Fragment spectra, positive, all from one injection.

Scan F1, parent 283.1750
89.0587:100[C4H9O2+] 107.0687:8 133.0854:83[C6H13O3+] 177.1122:25[C8H17O4+] 195.1227:5[C8H19O5+] 239.1468:7 283.1750:35[precursor]
ID: Hexaethylene glycol, C12H26O7, [M+H]+, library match (level 2). SMILES OCCOCCOCCOCCOCCOCCO Isomers are not excluded. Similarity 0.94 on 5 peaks. It comes off at 142 s.

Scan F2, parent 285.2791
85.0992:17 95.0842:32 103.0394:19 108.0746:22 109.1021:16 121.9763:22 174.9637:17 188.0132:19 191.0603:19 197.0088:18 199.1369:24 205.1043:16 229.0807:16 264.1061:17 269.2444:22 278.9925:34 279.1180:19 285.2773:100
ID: Unassigned. It comes off at 120 s.

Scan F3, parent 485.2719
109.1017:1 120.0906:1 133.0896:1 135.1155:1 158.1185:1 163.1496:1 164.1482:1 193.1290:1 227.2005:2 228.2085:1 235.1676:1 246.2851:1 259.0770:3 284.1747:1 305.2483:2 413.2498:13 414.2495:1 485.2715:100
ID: Unknown. It comes off at 350 s.

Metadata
Species: Homo sapiens
Instrument: maXis
Method: maXis QTOF LC-MS
Project: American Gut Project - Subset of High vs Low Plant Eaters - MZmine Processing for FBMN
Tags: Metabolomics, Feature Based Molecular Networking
